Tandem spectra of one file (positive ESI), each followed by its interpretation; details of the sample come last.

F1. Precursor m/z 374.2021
168.0742 [8] 274.1145 [10](C15H14F2N3+) 286.1146 [93](C16H14F2N3+ loss of C5H12O) 304.1248 [100](C16H16F2N3O+ loss of C5H10)
356.1914 [9](C21H24F2N3+ loss of H2O) 374.2023 [10](precursor)
Level 4: C21H25F2N3O | [M+H]+. RT 287 s.

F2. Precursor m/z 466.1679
92.9352 [3] 113.0580 [28](C4H10NaO2+) 131.0679 [7] 145.1149 [3]
234.0221 [3] 236.8488 [4] 249.0737 [4](C11H14NaO5+) 269.7123 [4]
276.2293 [3] 337.0168 [8](C12H10NaO10+) 368.6699 [4] 376.8817 [4]
393.0808 [100](C16H18NaO10+ loss of C4H11N) 449.1406 [13](C20H26NaO10+ loss of NH3)
Ion C20H29NNaO10+; neutral C20H29NO10, RDBE 7; structure open. RT 381 s.

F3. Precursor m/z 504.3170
319.1033 [7](C13H19O9+) 375.1666 [100](C17H27O9+) 431.2280 [69](C21H35O9+ loss of C4H11N) 487.2900 [20](C25H43O9+ loss of NH3)
Formula only (level 4): C25H42O9, [M+NH4]+. RT 838 s.

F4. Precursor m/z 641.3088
104.0323 [7] 144.0293 [6] 332.3217 [6] 335.0261 [7]
337.0172 [7] 339.0240 [25] 340.0268 [23] 341.0262 [7]
391.3847 [6] 394.0890 [9](C25H13FNO3+) 395.0881 [26](C21H11N6O3+) 396.0879 [33](C22H11FN5O2+)
472.1187 [11] 505.4760 [8] 525.1691 [9] 527.1724 [13](C25H20FN10O3+)
528.1805 [46](C25H21FN10O3+•) 529.1840 [51](C25H22FN10O3+) 581.2190 [11] 584.2402 [33](C29H29FN10O3+•)
585.2448 [100](C29H30FN10O3+ loss of C4H8) 641.3068 [9](precursor)
C33H38FN10O3+ fits the precursor and fragments; [M+H]+ of C33H37FN10O3. Structure not assigned. RT 1417 s.

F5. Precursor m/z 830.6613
184.0725 [100](C5H15NO4P+) 387.1917 [15](C19H32O6P+) 462.3076 [10] 470.4690 [8]
489.2859 [16](C24H44NO7P+•) 492.5846 [10] 523.2698 [13] 564.3191 [12]
578.5363 [12] 606.1208 [37] 607.7214 [11] 634.4541 [30]
645.7162 [32] 647.7037 [9](C45H91O+) 683.5725 [12](C41H80O5P+) 689.8032 [9]
693.2573 [9] 707.5509 [14] 771.6290 [93](C45H88O7P+ loss of C2H5NO) 772.7382 [10]
787.4628 [21] 812.5490 [37]
Fragments are those of a phosphatidylcholine. Mass fits PC 39:1, C47H92NO8P, as [M+H]+. RT 3626 s.

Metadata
Sample origin: Homo sapiens
MS platform: LTQ Orbitrap Velos
Preparation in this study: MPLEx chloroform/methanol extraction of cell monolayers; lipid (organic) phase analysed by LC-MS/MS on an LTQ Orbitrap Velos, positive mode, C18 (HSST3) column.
This injection: treatment: pandemic H1N1 influenza virus (Cal04); material: cultured lung cells, lipid extract; strain: Calu-3; time: 7 h; method: lipidomics LC-MS/MS, positive mode, C18 column, LTQ Orbitrap Velos; extract: MPLEx chloroform/methanol, organic phase (lipids)
Project: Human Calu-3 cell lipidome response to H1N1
